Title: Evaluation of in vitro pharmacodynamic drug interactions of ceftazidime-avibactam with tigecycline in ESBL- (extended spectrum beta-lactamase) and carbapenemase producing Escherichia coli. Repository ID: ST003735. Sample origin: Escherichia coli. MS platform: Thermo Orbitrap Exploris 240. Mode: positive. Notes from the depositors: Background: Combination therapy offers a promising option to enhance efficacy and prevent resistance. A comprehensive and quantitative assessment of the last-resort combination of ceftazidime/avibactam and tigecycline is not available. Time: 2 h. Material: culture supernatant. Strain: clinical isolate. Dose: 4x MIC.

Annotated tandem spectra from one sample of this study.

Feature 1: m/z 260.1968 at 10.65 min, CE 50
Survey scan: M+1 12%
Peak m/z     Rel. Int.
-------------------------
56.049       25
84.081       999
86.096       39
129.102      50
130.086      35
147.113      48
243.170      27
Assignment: [M+H]+, C12H25N3O3, CC(C)CC(NC(=O)C(N)CCCCN)C(=O)O, H-Lys-Leu-OH [level 2] Isomers are not excluded. Belongs to Carboxylic acids and derivatives.
Fragment ions: 243.170 C12H23N2O3+ (NH3 lost); 147.113 C6H15N2O2+; 130.086 C6H12NO2+; 129.102 C6H13N2O+; 86.096 C5H12N+; 84.081 C5H10N+; 56.049 C3H6N+

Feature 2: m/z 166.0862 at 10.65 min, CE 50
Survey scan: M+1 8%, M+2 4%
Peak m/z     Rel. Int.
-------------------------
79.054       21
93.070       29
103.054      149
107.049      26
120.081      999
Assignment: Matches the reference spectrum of Phenylalanine. Formula C9H11NO2, ion [M+H]+, structure NC(Cc1ccccc1)C(=O)O. (Organic acids and derivatives > Carboxylic acids and derivatives).
Fragment ions: 120.081 C8H10N+ (CH2O2 lost); 107.049 C7H7O+ (C2H5NO lost); 103.054 C8H7+ (CH5NO2 lost); 93.070 C7H9+ (C2H3NO2 lost); 79.054 C6H7+ (C3H5NO2 lost)

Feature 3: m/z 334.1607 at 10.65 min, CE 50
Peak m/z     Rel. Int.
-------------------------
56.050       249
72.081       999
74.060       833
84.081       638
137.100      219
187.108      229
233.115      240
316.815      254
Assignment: C13H24N3O7+; most likely C13H23N3O7 as [M+H]+. No structure assigned. Likely class: Carboxylic acids and derivatives.
Structure candidates for C13H23N3O7 [M+H]+, most likely first: Thr-Asp-Val, CC(C)C(NC(=O)C(CC(=O)O)NC(=O)C(N)C(C)O)C(=O)O 0.41; Thr-Val-Asp, CC(C)C(NC(=O)C(N)C(C)O)C(=O)NC(CC(=O)O)C(=O)O 0.06; something else 0.53
Fragment ions: 233.115 C12H15N3O2+•; 187.108 C8H15N2O3+; 84.081 C5H10N+; 74.060 C3H8NO+; 72.081 C4H10N+; 56.050 C3H6N+

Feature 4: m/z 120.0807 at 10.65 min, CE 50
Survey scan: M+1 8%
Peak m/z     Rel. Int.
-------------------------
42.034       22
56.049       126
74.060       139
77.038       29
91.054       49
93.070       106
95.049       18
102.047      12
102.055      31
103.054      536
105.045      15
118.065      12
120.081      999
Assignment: The ion is C8H10N+. Possibly formed in the source.
Fragment ions: 120.081 C8H10N+ precursor; 103.054 C8H7+ (NH3 lost); 93.070 C7H9+ (HCN lost); 91.054 C7H7+ (CH3N lost); 77.038 C6H5+ (C2H5N lost); 56.049 C3H6N+ (C5H4 lost); 42.034 C2H4N+ (C6H6 lost)

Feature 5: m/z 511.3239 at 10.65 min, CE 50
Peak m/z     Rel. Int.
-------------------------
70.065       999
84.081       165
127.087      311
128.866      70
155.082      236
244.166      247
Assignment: The ion is C24H43N6O6+.
Fragment ions: 244.166 C11H22N3O3+; 155.082 C7H11N2O2+; 127.087 C6H11N2O+; 84.081 C5H10N+; 70.065 C4H8N+

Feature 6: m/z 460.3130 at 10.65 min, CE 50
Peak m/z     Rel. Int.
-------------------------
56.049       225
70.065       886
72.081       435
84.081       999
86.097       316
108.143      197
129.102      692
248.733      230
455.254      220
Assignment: C21H42N5O6+; most likely C21H41N5O6 as [M+H]+. No structure assigned.
Fragment ions: 129.102 C6H13N2O+; 86.097 C5H12N+; 84.081 C5H10N+; 72.081 C4H10N+; 70.065 C4H8N+; 56.049 C3H6N+

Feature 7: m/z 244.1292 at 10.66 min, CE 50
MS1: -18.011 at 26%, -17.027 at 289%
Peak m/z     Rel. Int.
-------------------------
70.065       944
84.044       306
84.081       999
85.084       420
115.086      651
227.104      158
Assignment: Ion formula probably C10H18N3O4+. Likely class: Carboxylic acids and derivatives.
Fragment ions: 115.086 C5H11N2O+; 84.081 C5H10N+; 84.044 C4H6NO+; 70.065 C4H8N+

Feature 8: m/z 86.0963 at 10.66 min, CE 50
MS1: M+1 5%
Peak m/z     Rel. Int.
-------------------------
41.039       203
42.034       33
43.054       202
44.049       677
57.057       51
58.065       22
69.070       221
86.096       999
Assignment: The ion is C5H12N+.
Fragment ions: 86.096 C5H12N+ precursor; 69.070 C5H9+ (NH3 lost); 44.049 C2H6N+ (C3H6 lost); 43.054 C3H7+ (C2H5N lost); 42.034 C2H4N+ (C3H8 lost); 41.039 C3H5+ (C2H7N lost)

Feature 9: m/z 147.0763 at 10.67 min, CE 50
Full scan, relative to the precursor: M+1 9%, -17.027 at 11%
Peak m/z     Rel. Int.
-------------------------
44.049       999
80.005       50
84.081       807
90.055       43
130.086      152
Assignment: C5H11N2O3+; most likely C5H10N2O3 as [M+H]+. No structure assigned. Likely class: Carboxylic acids and derivatives.
Structure candidates for C5H10N2O3 [M+H]+, most likely first: Ala-gly, CC(N)C(=O)NCC(=O)O 0.24; Glycyl-Alanine, CC(NC(=O)CN)C(=O)O 0.04; something else 0.72
Fragment ions: 90.055 C3H8NO2+ (C2H3NO lost); 44.049 C2H6N+

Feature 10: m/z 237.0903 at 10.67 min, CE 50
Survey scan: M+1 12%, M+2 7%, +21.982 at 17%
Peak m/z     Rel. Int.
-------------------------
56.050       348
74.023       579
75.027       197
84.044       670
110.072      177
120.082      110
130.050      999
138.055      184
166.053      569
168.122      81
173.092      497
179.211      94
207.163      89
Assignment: C8H17N2O4S+; most likely C8H16N2O4S as [M+H]+. No structure assigned. Likely class: Carboxylic acids and derivatives.
Structure candidates for C8H16N2O4S [M+H]+, most likely first: 2-(2-aminopropanoylamino)-4-methylsulfinylbutanoic acid, CC(N)C(=O)NC(CCS(C)=O)C(=O)O 0.28; something else 0.72
Fragment ions: 173.092 C7H13N2O3+ (CH4OS lost); 166.053 C5H12NO3S+ (C3H5NO lost); 138.055 C7H8NO2+ (CH9NO2S lost); 130.050 C5H8NO3+; 120.082 C8H10N+; 84.044 C4H6NO+; 74.023 C2H4NO2+; 56.050 C3H6N+

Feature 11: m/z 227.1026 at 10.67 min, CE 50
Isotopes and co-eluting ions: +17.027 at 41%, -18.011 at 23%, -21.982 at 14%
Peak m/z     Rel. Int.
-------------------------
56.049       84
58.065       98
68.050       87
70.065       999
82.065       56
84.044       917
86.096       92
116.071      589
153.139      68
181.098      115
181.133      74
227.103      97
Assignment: PyroGlu-Pro, C10H14N2O4, [M+H]+, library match (level 2). SMILES O=C1CCC(C(=O)N2CCCC2C(=O)O)N1. (Carboxylic acids and derivatives) Possibly an in-source product of 7.
Fragment ions: 227.103 C10H15N2O4+ precursor; 181.098 C9H13N2O2+ (CH2O2 lost); 116.071 C5H10NO2+; 84.044 C4H6NO+ from *C1CCC(=O)N1; 70.065 C4H8N+ pyrrolinium (proline/pyrrolidine immonium); 56.049 C3H6N+

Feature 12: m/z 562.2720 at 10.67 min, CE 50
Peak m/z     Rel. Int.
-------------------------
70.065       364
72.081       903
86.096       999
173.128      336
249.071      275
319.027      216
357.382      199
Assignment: C23H40N5O11+; most likely C23H39N5O11 as [M+H]+. No structure assigned.
Fragment ions: 249.071 C8H13N2O7+; 173.128 C8H17N2O2+; 86.096 C5H12N+; 72.081 C4H10N+; 70.065 C4H8N+

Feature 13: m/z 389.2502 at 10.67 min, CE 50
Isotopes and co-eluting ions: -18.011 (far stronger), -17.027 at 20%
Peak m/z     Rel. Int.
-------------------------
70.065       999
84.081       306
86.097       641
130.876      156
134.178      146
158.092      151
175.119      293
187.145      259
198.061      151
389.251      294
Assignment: C16H33N6O5+; most likely C16H32N6O5 as [M+H]+. No structure assigned.
Structure candidates for C16H32N6O5 [M+H]+, most likely first: leucylthreonylarginine, CC(C)CC(N)C(=O)NC(C(=O)NC(CCCN=C(N)N)C(=O)O)C(C)O 0.13; threonylisoleucylarginine, CCC(C)C(NC(=O)C(N)C(C)O)C(=O)NC(CCCN=C(N)N)C(=O)O 0.06; something else 0.81
Fragment ions: 389.251 C16H33N6O5+ precursor; 198.061 C6H8N5O3+; 187.145 C9H19N2O2+; 175.119 C6H15N4O2+; 158.092 C6H12N3O2+; 86.097 C5H12N+; 84.081 C5H10N+; 70.065 C4H8N+

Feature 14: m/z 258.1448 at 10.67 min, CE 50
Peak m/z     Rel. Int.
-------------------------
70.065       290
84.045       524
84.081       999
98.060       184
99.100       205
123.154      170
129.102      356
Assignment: The ion is C11H20N3O4+. Likely class: Carboxylic acids and derivatives.
Fragment ions: 129.102 C6H13N2O+; 98.060 C5H8NO+; 84.081 C5H10N+; 84.045 C4H6NO+; 70.065 C4H8N+

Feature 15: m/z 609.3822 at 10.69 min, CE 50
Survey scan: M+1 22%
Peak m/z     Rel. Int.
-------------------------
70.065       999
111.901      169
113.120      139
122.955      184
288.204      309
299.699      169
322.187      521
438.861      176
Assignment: Not annotated.

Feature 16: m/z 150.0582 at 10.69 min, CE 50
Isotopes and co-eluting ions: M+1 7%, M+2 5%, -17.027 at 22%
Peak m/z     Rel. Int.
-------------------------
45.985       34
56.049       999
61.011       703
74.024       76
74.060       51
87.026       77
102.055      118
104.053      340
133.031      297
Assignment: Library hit: Methionine; C5H11NO2S; [M+H]+; CSCCC(N)C(=O)O. Compound class: Carboxylic acids and derivatives.
Fragment ions: 133.031 C5H9O2S+ (NH3 lost); 104.053 C4H10NS+ (CH2O2 lost); 102.055 C4H8NO2+ (CH4S lost); 87.026 C4H7S+ (CH5NO2 lost); 74.060 C3H8NO+ (C2H4OS lost); 74.024 C2H4NO2+ (C3H8S lost); 61.011 C2H5S+ (C3H7NO2 lost); 56.049 C3H6N+ (C2H6O2S lost)

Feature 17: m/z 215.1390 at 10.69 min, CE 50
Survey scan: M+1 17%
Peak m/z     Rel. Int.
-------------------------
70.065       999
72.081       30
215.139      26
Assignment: The ion is C10H19N2O3+. Likely class: Carboxylic acids and derivatives. Possibly formed in the source.
Fragment ions: 215.139 C10H19N2O3+ precursor; 70.065 C4H8N+

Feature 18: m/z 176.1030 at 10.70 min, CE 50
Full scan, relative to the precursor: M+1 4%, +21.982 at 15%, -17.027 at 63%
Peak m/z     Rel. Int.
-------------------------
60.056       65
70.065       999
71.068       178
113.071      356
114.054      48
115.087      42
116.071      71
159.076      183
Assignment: Putatively Citrulline (C6H13N3O3, [M+H]+): NC(=O)NCCCC(N)C(=O)O Regioisomers cannot be ruled out by MS2. (Organic acids and derivatives > Carboxylic acids and derivatives).
Fragment ions: 159.076 C6H11N2O3+ (NH3 lost); 116.071 C5H10NO2+ from *CCCC(N)C(=O)O; 115.087 C5H11N2O+ (CH3NO2 lost); 114.054 C5H8NO2+ (CH6N2O lost); 113.071 C5H9N2O+ (CH5NO2 lost); 70.065 C4H8N+

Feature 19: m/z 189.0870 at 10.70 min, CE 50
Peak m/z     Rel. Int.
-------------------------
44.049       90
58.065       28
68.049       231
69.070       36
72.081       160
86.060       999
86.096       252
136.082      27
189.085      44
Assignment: C7H13N2O4+; most likely C7H12N2O4 as [M+H]+. No structure assigned. Likely class: Carboxylic acids and derivatives.
Structure candidates for C7H12N2O4 [M+H]+, most likely first: O=C(O)CNC(=O)C1CC(O)CN1 0.42; something else 0.58
Fragment ions: 189.085 C7H13N2O4+ precursor; 86.096 C5H12N+; 86.060 C4H8NO+; 72.081 C4H10N+; 68.049 C4H6N+; 44.049 C2H6N+

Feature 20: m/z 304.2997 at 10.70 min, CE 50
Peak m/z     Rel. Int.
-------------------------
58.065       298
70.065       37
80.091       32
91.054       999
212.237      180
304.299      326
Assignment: The ion is C21H38N+. Likely class: Benzene and substituted derivatives.
Fragment ions: 304.299 C21H38N+ precursor; 212.237 C14H30N+ (C7H8 lost); 91.054 C7H7+; 58.065 C3H8N+

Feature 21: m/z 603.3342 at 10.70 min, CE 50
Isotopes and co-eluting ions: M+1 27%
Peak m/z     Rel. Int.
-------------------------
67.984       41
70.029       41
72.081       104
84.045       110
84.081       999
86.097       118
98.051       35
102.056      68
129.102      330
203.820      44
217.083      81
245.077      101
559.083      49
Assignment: C26H47N6O10+; most likely C26H46N6O10 as [M+H]+. No structure assigned.
Fragment ions: 245.077 C9H13N2O6+; 217.083 C9H9N6O+; 129.102 C6H13N2O+; 102.056 C4H8NO2+; 86.097 C5H12N+; 84.081 C5H10N+; 84.045 C4H6NO+; 72.081 C4H10N+; 70.029 C3H4NO+

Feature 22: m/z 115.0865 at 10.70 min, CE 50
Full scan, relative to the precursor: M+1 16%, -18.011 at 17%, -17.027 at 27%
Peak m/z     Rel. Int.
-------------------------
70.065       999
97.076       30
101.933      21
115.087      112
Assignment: The ion is C5H11N2O+. Likely class: Carboxylic acids and derivatives. Possibly formed in the source.
Fragment ions: 115.087 C5H11N2O+ precursor; 70.065 C4H8N+ (CH3NO lost)
